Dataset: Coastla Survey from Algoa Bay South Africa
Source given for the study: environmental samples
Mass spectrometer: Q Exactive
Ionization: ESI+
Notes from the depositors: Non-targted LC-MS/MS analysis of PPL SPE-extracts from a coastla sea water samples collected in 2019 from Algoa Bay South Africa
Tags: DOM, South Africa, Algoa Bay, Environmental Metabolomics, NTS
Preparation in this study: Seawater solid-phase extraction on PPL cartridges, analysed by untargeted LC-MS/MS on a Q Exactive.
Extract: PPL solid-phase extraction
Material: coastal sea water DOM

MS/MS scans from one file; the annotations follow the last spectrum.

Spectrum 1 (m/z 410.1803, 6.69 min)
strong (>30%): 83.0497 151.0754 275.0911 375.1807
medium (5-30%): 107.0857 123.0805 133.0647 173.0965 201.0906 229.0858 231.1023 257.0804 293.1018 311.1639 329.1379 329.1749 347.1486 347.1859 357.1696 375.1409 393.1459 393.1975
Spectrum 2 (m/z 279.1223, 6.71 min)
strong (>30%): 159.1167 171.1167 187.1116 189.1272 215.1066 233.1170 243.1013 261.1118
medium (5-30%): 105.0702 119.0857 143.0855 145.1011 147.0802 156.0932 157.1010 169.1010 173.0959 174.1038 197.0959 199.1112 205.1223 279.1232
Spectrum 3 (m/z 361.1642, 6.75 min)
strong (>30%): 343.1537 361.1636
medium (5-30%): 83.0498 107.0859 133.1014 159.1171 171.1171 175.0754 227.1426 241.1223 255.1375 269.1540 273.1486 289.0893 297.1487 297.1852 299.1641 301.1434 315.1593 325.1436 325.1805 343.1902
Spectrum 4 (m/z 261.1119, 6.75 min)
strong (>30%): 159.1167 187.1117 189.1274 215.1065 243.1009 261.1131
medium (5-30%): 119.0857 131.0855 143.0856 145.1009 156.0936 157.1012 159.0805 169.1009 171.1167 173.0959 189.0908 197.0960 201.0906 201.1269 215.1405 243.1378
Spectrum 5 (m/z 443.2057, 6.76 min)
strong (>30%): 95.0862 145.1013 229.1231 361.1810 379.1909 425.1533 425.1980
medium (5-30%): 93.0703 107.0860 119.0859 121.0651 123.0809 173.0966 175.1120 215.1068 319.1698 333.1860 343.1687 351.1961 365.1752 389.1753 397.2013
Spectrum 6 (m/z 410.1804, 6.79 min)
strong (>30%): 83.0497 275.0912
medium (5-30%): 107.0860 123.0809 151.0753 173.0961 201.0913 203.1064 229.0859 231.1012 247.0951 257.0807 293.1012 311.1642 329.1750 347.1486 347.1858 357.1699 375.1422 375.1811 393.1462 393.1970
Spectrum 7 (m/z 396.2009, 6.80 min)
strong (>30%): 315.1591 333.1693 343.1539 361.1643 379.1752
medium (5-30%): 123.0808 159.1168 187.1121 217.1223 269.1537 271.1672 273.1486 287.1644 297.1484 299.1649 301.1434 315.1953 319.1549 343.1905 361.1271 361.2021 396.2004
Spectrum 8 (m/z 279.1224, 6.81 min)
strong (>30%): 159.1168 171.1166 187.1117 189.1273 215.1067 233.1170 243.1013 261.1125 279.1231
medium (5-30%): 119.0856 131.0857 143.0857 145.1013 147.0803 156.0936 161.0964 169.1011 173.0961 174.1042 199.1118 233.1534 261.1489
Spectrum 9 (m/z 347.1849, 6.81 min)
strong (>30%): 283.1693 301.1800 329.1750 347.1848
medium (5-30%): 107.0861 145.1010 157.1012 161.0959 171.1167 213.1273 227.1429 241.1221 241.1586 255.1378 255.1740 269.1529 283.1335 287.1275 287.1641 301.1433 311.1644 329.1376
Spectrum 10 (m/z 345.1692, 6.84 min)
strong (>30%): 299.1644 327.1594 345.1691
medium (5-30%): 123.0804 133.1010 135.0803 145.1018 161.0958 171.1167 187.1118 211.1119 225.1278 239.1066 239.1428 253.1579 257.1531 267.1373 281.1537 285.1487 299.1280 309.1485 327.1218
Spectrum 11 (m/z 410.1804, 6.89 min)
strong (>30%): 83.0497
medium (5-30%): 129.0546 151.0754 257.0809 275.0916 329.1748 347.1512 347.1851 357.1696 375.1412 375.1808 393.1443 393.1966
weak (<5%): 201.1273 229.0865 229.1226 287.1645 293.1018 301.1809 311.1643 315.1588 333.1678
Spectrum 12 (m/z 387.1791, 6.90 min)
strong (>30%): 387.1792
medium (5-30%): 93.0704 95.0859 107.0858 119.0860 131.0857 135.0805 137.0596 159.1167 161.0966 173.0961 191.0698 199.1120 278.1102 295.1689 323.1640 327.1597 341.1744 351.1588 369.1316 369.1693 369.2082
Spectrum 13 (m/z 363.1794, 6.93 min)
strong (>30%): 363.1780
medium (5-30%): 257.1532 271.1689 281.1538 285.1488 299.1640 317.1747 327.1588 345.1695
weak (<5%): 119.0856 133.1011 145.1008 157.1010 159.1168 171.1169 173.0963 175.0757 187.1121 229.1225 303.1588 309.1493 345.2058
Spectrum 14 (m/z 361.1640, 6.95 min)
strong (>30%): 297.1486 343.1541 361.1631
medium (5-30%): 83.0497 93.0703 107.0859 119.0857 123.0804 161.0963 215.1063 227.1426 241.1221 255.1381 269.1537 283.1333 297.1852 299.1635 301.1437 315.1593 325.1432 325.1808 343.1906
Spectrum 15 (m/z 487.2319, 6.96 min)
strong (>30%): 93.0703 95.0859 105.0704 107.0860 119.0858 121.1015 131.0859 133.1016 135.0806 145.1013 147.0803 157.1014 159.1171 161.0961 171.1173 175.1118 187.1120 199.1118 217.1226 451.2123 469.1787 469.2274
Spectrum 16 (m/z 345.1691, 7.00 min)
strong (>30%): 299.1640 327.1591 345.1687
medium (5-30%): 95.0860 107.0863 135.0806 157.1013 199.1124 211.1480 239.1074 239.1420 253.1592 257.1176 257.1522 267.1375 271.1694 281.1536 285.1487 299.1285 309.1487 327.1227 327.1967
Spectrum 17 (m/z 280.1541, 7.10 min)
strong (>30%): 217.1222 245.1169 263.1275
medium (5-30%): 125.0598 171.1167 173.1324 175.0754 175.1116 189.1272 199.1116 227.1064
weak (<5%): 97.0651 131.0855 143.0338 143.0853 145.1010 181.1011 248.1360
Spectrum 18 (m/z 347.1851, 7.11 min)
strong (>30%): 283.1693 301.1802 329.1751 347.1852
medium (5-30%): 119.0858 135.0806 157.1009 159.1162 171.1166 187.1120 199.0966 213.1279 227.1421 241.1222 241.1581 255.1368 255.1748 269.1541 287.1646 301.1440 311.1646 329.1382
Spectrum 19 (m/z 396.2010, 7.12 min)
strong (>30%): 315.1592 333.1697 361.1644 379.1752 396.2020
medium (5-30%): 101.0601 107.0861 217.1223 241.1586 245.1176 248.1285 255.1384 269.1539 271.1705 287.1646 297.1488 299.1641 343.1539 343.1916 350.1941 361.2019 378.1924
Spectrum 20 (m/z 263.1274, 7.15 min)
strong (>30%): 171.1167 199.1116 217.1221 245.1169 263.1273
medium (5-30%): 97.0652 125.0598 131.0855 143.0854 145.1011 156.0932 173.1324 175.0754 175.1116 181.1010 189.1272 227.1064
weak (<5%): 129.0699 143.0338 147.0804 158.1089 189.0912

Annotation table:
1 (410.1803): Likely formula C20H24O8 ([M+NH4]+, ion C20H28NO8+).
Annotated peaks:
- 83.0497 C5H7O+
- 107.0857 C8H11+
- 123.0805 C8H11O+
- 133.0647 C9H9O+
- 151.0754 C9H11O2+
- 173.0965 C12H13O+
- 201.0906 C13H13O2+
- 229.0858 C14H13O3+
- 231.1023 C14H15O3+
- 275.0911 C15H15O5+
- 293.1018 C15H17O6+
- 347.1486 C19H23O6+
2 (279.1223): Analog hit: a known compound | CC1C(=O)OC2C1CCC1(C)C(=O)C(=O)C(O)C(C)C21 | [M+H]+ | delta -2.0157 | -H2. That gives C15H18O5 ([M+H]+). Most simply two fewer hydrogens (one more ring or double bond), position undetermined. The formula is firmer than the structure.
Annotated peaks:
- 105.0702 C8H9+
- 119.0857 C9H11+
- 143.0855 C11H11+
- 147.0802 C10H11O+
- 156.0932 C12H12+•
- 157.1010 C12H13+
- 159.1167 C12H15+
- 169.1010 C13H13+
- 171.1167 C13H15+
- 173.0959 C12H13O+
- 174.1038 C12H14O+•
- 187.1116 C13H15O+
- 189.1272 C13H17O+
- 197.0959 C14H13O+
- 199.1112 C14H15O+
- 205.1223 C13H17O2+
- 215.1066 C14H15O2+
- 233.1170 C14H17O3+
- 243.1013 C15H15O3+
- 261.1118 C15H17O4+
- 279.1232 C15H19O5+ (precursor)
3 (361.1642): Ion formula C20H25O6+; adduct and structure open.
Annotated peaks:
- 83.0498 C5H7O+
- 107.0859 C8H11+
- 159.1171 C12H15+
- 171.1171 C13H15+
- 175.0754 C11H11O2+
- 227.1426 C16H19O+
- 241.1223 C16H17O2+
- 269.1540 C18H21O2+
- 273.1486 C17H21O3+
- 297.1487 C19H21O3+
- 299.1641 C19H23O3+
- 301.1434 C18H21O4+
- 315.1593 C19H23O4+
- 325.1436 C20H21O4+
- 343.1537 C20H23O5+
- 361.1636 C20H25O6+ (precursor)
4 (261.1119): Ion formula C15H17O4+; adduct and structure open. Co-elutes with 2, which gives this ion as a fragment: possibly formed in the source.
Annotated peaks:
- 119.0857 C9H11+
- 131.0855 C10H11+
- 143.0856 C11H11+
- 156.0936 C12H12+•
- 157.1012 C12H13+
- 159.0805 C11H11O+
- 159.1167 C12H15+
- 169.1009 C13H13+
- 171.1167 C13H15+
- 173.0959 C12H13O+
- 187.1117 C13H15O+
- 189.0908 C12H13O2+
- 189.1274 C13H17O+
- 197.0960 C14H13O+
- 201.0906 C13H13O2+
- 215.1065 C14H15O2+
- 261.1131 C15H17O4+ (precursor)
5 (443.2057): Ion formula C25H31O7+; adduct and structure open.
Annotated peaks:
- 93.0703 C7H9+
- 95.0862 C7H11+
- 107.0860 C8H11+
- 119.0859 C9H11+
- 121.0651 C8H9O+
- 123.0809 C8H11O+
- 173.0966 C12H13O+
- 175.1120 C12H15O+
- 215.1068 C14H15O2+
- 229.1231 C15H17O2+
- 319.1698 C22H23O2+
- 333.1860 C23H25O2+
- 351.1961 C23H27O3+
- 361.1810 C24H25O3+
- 365.1752 C23H25O4+
- 379.1909 C24H27O4+
- 389.1753 C25H25O4+
- 397.2013 C24H29O5+
- 425.1980 C25H29O6+
6 (410.1804): Likely formula C20H24O8 ([M+NH4]+, ion C20H28NO8+).
Annotated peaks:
- 83.0497 C5H7O+
- 107.0860 C8H11+
- 123.0809 C8H11O+
- 151.0753 C9H11O2+
- 173.0961 C12H13O+
- 201.0913 C13H13O2+
- 203.1064 C13H15O2+
- 229.0859 C14H13O3+
- 231.1012 C14H15O3+
- 275.0912 C15H15O5+
7 (396.2009): Likely formula C20H26O7 ([M+NH4]+, ion C20H30NO7+).
Annotated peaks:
- 123.0808 C8H11O+
- 159.1168 C12H15+
- 187.1121 C13H15O+
- 217.1223 C14H17O2+
- 269.1537 C18H21O2+
- 273.1486 C17H21O3+
- 287.1644 C18H23O3+
- 297.1484 C19H21O3+
- 299.1649 C19H23O3+
- 301.1434 C18H21O4+
- 315.1591 C19H23O4+
- 319.1549 C18H23O5+
- 333.1693 C19H25O5+
- 343.1539 C20H23O5+
- 361.1643 C20H25O6+
- 379.1752 C20H27O7+
- 396.2004 C20H30NO7+ (precursor)
8 (279.1224): Likely formula C15H18O5 ([M+H]+, ion C15H19O5+).
Annotated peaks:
- 119.0856 C9H11+
- 131.0857 C10H11+
- 143.0857 C11H11+
- 147.0803 C10H11O+
- 156.0936 C12H12+•
- 159.1168 C12H15+
- 161.0964 C11H13O+
- 169.1011 C13H13+
- 171.1166 C13H15+
- 173.0961 C12H13O+
- 174.1042 C12H14O+•
- 187.1117 C13H15O+
- 189.1273 C13H17O+
- 199.1118 C14H15O+
- 215.1067 C14H15O2+
- 233.1170 C14H17O3+
- 243.1013 C15H15O3+
- 261.1125 C15H17O4+
- 279.1231 C15H19O5+ (precursor)
9 (347.1849): Ion formula C20H27O5+; adduct and structure open.
Annotated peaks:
- 107.0861 C8H11+
- 157.1012 C12H13+
- 161.0959 C11H13O+
- 171.1167 C13H15+
- 213.1273 C15H17O+
- 227.1429 C16H19O+
- 241.1221 C16H17O2+
- 241.1586 C17H21O+
- 255.1378 C17H19O2+
- 255.1740 C18H23O+
- 283.1335 C18H19O3+
- 283.1693 C19H23O2+
- 287.1275 C17H19O4+
- 287.1641 C18H23O3+
- 301.1433 C18H21O4+
- 301.1800 C19H25O3+
- 311.1644 C20H23O3+
- 329.1750 C20H25O4+
- 347.1848 C20H27O5+ (precursor)
10 (345.1692): Ion formula C20H25O5+; adduct and structure open.
Annotated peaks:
- 123.0804 C8H11O+
- 161.0958 C11H13O+
- 171.1167 C13H15+
- 187.1118 C13H15O+
- 211.1119 C15H15O+
- 225.1278 C16H17O+
- 239.1066 C16H15O2+
- 239.1428 C17H19O+
- 281.1537 C19H21O2+
- 285.1487 C18H21O3+
- 299.1280 C18H19O4+
- 299.1644 C19H23O3+
- 309.1485 C20H21O3+
- 327.1594 C20H23O4+
- 345.1691 C20H25O5+ (precursor)
11 (410.1804): Likely formula C20H24O8 ([M+NH4]+, ion C20H28NO8+).
Annotated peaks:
- 83.0497 C5H7O+
- 129.0546 C6H9O3+
- 151.0754 C9H11O2+
- 201.1273 C14H17O+
- 229.0865 C14H13O3+
- 229.1226 C15H17O2+
- 275.0916 C15H15O5+
- 287.1645 C18H23O3+
- 293.1018 C15H17O6+
- 301.1809 C19H25O3+
- 315.1588 C19H23O4+
12 (387.1791): Ion formula C22H27O6+; adduct and structure open.
Annotated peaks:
- 93.0704 C7H9+
- 95.0859 C7H11+
- 107.0858 C8H11+
- 119.0860 C9H11+
- 131.0857 C10H11+
- 137.0596 C8H9O2+
- 159.1167 C12H15+
- 161.0966 C11H13O+
- 173.0961 C12H13O+
- 191.0698 C11H11O3+
- 199.1120 C14H15O+
- 323.1640 C21H23O3+
- 327.1597 C20H23O4+
- 341.1744 C21H25O4+
- 351.1588 C22H23O4+
- 369.1693 C22H25O5+
- 387.1792 C22H27O6+ (precursor)
13 (363.1794): Not annotated.
14 (361.1640): No annotation.
15 (487.2319): Ion formula C27H35O8+; adduct and structure open.
Annotated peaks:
- 93.0703 C7H9+
- 95.0859 C7H11+
- 105.0704 C8H9+
- 107.0860 C8H11+
- 119.0858 C9H11+
- 121.1015 C9H13+
- 131.0859 C10H11+
- 147.0803 C10H11O+
- 157.1014 C12H13+
- 159.1171 C12H15+
- 161.0961 C11H13O+
- 171.1173 C13H15+
- 175.1118 C12H15O+
- 187.1120 C13H15O+
- 199.1118 C14H15O+
- 217.1226 C14H17O2+
- 451.2123 C27H31O6+
16 (345.1691): Ion formula C20H25O5+; adduct and structure open.
Annotated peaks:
- 95.0860 C7H11+
- 107.0863 C8H11+
- 157.1013 C12H13+
- 199.1124 C14H15O+
- 211.1480 C16H19+
- 239.1074 C16H15O2+
- 253.1592 C18H21O+
- 257.1176 C16H17O3+
- 271.1694 C18H23O2+
- 281.1536 C19H21O2+
- 285.1487 C18H21O3+
- 299.1285 C18H19O4+
- 299.1640 C19H23O3+
- 309.1487 C20H21O3+
- 327.1591 C20H23O4+
- 345.1687 C20H25O5+ (precursor)
17 (280.1541): Likely formula C15H18O4 ([M+NH4]+, ion C15H22NO4+). Likely class: Prenol lipids.
Annotated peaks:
- 125.0598 C7H9O2+
- 171.1167 C13H15+
- 173.1324 C13H17+
- 175.0754 C11H11O2+
- 175.1116 C12H15O+
- 189.1272 C13H17O+
- 199.1116 C14H15O+
- 217.1222 C14H17O2+
- 227.1064 C15H15O2+
- 245.1169 C15H17O3+
- 263.1275 C15H19O4+
18 (347.1851): Ion formula C20H27O5+; adduct and structure open.
Annotated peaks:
- 119.0858 C9H11+
- 157.1009 C12H13+
- 171.1166 C13H15+
- 187.1120 C13H15O+
- 199.0966 C10H15O4+
- 213.1279 C15H17O+
- 241.1222 C16H17O2+
- 255.1748 C18H23O+
- 269.1541 C18H21O2+
- 283.1693 C19H23O2+
- 287.1646 C18H23O3+
- 301.1440 C18H21O4+
- 301.1802 C19H25O3+
- 311.1646 C20H23O3+
- 329.1751 C20H25O4+
- 347.1852 C20H27O5+ (precursor)
19 (396.2010): Ion formula C20H30NO7+; adduct and structure open.
Annotated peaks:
- 101.0601 C5H9O2+
- 107.0861 C8H11+
- 217.1223 C14H17O2+
- 241.1586 C17H21O+
- 245.1176 C15H17O3+
- 248.1285 C14H18NO3+
- 255.1384 C17H19O2+
- 269.1539 C18H21O2+
- 271.1705 C18H23O2+
- 287.1646 C18H23O3+
- 297.1488 C19H21O3+
- 299.1641 C19H23O3+
- 315.1592 C19H23O4+
- 333.1697 C19H25O5+
- 343.1539 C20H23O5+
- 361.1644 C20H25O6+
- 378.1924 C20H28NO6+
- 379.1752 C20H27O7+
- 396.2020 C20H30NO7+ (precursor)
20 (263.1274): Ion formula C15H19O4+; adduct and structure open. Likely class: Prenol lipids.
Annotated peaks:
- 97.0652 C6H9O+
- 125.0598 C7H9O2+
- 129.0699 C10H9+
- 131.0855 C10H11+
- 143.0338 C6H7O4+
- 143.0854 C11H11+
- 171.1167 C13H15+
- 173.1324 C13H17+
- 175.0754 C11H11O2+
- 175.1116 C12H15O+
- 181.1010 C14H13+
- 189.0912 C12H13O2+
- 189.1272 C13H17O+
- 199.1116 C14H15O+
- 217.1221 C14H17O2+
- 227.1064 C15H15O2+
- 245.1169 C15H17O3+
- 263.1273 C15H19O4+ (precursor)
